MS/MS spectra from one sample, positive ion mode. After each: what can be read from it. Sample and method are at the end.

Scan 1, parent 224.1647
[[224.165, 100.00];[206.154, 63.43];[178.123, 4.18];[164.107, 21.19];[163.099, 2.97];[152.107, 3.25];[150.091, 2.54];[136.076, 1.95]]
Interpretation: Ion C13H22NO2+, likely [M+H]+ of C13H21NO2; structure open. RT 7.9 min.

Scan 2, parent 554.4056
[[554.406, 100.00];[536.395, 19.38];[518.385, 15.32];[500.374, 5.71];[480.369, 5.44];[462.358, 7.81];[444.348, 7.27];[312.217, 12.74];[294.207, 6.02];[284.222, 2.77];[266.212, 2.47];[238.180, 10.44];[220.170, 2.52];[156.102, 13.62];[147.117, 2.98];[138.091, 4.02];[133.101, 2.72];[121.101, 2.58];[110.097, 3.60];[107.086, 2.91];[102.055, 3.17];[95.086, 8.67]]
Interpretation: Ion C31H56NO7+, likely [M+H]+ of C31H55NO7; structure open. RT 7.9 min.

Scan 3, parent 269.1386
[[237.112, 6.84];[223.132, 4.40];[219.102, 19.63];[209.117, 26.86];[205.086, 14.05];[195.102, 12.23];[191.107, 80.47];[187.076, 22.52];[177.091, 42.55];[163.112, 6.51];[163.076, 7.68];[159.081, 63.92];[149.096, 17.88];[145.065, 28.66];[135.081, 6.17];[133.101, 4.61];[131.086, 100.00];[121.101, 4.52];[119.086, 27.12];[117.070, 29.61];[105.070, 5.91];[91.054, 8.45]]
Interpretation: The ion is C14H21O5+. RT 7.9 min.

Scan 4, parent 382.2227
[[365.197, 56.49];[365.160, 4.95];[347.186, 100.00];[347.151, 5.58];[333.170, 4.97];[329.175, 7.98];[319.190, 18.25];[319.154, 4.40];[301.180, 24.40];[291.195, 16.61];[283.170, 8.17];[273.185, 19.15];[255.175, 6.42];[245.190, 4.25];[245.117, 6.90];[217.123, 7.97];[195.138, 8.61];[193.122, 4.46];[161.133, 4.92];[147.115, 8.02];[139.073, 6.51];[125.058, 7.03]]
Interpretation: Ion C20H32NO6+, likely [M+NH4]+ of C20H28O6; structure open. RT 7.9 min.

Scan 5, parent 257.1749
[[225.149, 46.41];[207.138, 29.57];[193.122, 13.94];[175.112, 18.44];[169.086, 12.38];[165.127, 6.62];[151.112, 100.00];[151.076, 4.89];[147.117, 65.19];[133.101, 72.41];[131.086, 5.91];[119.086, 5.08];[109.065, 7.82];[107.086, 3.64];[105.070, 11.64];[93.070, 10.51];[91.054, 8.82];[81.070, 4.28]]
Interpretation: Ion C14H25O4+, likely [M+H]+ of C14H24O4; structure open. Likely class: Fatty Acyls. RT 7.9 min.

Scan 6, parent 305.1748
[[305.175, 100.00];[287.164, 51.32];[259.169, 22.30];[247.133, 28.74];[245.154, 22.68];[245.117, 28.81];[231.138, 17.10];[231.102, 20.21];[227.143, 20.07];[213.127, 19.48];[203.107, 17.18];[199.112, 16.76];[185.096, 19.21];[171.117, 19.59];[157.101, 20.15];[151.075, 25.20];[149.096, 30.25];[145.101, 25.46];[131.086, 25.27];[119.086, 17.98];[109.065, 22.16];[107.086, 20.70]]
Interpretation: The ion is C18H25O4+. RT 7.9 min.

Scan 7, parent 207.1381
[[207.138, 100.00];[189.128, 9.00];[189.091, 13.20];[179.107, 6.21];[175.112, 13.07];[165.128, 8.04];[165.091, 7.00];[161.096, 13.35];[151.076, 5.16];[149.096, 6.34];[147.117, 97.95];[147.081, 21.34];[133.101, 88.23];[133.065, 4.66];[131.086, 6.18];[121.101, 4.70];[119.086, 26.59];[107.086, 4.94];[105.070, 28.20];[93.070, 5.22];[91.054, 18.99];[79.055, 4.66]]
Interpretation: The ion is C13H19O2+. RT 8.0 min.

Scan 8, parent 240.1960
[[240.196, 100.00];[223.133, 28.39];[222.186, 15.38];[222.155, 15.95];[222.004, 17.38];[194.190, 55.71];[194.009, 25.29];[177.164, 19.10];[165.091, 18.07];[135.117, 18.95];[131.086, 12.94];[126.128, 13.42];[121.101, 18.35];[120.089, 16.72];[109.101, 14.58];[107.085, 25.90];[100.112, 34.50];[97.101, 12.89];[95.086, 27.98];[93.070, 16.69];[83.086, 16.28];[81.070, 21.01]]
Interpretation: The ion is C14H26NO2+. RT 8.0 min.

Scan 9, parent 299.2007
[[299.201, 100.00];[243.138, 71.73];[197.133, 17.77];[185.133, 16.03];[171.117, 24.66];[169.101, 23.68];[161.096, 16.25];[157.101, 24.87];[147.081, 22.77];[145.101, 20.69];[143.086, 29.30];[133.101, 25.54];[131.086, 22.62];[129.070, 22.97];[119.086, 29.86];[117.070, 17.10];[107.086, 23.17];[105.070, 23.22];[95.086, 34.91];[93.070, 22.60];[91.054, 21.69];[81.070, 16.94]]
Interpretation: The ion is C20H27O2+. RT 8.0 min.

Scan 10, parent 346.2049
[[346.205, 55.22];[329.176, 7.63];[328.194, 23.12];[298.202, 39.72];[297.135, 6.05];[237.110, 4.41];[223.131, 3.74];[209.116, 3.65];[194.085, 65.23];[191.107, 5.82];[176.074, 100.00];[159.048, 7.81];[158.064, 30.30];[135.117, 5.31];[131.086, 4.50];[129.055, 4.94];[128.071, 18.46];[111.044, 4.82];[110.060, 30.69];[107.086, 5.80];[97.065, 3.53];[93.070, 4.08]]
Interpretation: Ion formula probably C17H32NO4S+. RT 8.0 min.

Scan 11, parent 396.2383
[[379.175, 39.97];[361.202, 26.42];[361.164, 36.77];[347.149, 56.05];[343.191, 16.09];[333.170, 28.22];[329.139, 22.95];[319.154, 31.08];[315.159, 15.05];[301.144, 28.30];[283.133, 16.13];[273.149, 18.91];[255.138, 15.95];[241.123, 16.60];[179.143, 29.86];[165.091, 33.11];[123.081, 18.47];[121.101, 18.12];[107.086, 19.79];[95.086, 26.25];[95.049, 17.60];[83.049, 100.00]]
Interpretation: Ion C21H34NO6+, likely [M+NH4]+ of C21H30O6; structure open. RT 8.0 min.

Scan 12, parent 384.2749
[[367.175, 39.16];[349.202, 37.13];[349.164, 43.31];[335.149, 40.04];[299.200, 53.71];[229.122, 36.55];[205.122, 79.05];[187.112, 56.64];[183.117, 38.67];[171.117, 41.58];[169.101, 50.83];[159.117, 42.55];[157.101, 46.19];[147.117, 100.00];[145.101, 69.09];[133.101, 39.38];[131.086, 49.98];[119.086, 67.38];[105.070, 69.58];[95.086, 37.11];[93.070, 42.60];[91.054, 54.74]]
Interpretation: Ion C21H38NO5+, likely [M+NH4]+ of C21H34O5; structure open. RT 8.0 min.

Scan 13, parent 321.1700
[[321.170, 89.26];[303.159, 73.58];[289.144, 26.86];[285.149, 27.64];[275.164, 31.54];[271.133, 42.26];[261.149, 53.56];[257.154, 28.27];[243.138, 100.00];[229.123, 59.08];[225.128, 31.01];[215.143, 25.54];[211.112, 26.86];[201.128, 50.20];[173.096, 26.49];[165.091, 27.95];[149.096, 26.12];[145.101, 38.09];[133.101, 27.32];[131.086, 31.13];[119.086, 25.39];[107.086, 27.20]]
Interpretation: The ion is C18H25O5+. RT 8.1 min.

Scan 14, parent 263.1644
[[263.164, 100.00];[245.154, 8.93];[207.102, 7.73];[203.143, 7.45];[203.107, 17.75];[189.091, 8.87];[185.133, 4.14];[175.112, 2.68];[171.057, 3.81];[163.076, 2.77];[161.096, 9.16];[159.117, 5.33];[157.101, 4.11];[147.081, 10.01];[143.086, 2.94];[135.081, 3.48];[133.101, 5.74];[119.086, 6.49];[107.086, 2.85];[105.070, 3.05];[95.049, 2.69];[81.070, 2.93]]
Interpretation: The ion is C16H23O3+. RT 8.1 min.

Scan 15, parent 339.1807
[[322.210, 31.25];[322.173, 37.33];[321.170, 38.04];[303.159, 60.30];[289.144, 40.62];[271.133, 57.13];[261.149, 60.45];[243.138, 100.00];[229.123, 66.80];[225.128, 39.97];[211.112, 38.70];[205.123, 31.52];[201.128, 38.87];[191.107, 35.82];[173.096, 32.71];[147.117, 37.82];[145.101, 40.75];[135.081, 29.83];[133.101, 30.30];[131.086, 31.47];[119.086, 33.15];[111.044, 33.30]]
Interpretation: Ion C18H27O6+, likely [M+H]+ of C18H26O6; structure open. RT 8.1 min.

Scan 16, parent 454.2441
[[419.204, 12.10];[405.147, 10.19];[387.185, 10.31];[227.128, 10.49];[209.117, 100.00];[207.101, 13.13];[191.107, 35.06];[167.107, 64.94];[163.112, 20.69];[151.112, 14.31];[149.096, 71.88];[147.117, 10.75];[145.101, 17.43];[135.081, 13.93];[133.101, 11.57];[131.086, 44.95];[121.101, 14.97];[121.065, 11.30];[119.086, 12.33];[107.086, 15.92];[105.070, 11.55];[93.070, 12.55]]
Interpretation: Ion C23H36NO8+, likely [M+NH4]+ of C23H32O8; structure open. RT 8.1 min.

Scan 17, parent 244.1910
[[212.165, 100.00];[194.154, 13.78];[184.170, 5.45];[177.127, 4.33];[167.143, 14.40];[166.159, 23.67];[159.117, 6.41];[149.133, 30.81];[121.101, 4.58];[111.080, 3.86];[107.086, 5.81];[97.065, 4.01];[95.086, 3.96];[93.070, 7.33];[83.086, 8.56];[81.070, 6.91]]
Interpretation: Ion C13H26NO3+, likely [M+H]+ of C13H25NO3; structure open. Likely class: Fatty Acyls. RT 8.1 min.

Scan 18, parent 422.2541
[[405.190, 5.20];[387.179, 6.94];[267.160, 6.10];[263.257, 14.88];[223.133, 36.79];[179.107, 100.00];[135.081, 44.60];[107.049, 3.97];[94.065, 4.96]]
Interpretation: Ion C23H36NO6+, likely [M+NH4]+ of C23H32O6; structure open. Likely class: Benzene and substituted derivatives. RT 8.1 min.
Candidates for C23H32O6 [M+NH4]+, with the chance of each: CC(C)(c1ccc(OCCOCCO)cc1)c1ccc(OCCOCCO)cc1: 18%; CC(C)(c1ccc(OCCO)cc1)c1ccc(OCCOCCOCCO)cc1 (in silico): 18%; none of these: 64%

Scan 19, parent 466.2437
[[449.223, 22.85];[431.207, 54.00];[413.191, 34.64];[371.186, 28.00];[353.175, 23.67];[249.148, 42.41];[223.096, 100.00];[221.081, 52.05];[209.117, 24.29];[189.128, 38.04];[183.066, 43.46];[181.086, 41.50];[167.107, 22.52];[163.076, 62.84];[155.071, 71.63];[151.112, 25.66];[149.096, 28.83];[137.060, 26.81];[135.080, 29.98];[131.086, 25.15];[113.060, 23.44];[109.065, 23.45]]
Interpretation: Ion C24H36NO8+, likely [M+NH4]+ of C24H32O8; structure open. RT 8.1 min.

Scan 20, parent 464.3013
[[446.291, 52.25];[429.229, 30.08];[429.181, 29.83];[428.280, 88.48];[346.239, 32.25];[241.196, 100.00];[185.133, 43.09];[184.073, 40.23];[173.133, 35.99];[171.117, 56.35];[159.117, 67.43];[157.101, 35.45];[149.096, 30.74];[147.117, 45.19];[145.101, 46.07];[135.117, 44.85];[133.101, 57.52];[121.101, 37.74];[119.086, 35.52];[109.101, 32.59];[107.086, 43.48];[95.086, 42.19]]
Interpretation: Level 4: C26H42NO6+. RT 8.1 min.

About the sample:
Source given for the study: Ocean Environmental Samples
Acquired on: Q Exactive
Sample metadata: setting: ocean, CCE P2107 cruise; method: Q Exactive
Data set: 220420 CCEP2107JA EnvMetabOrbi
MassIVE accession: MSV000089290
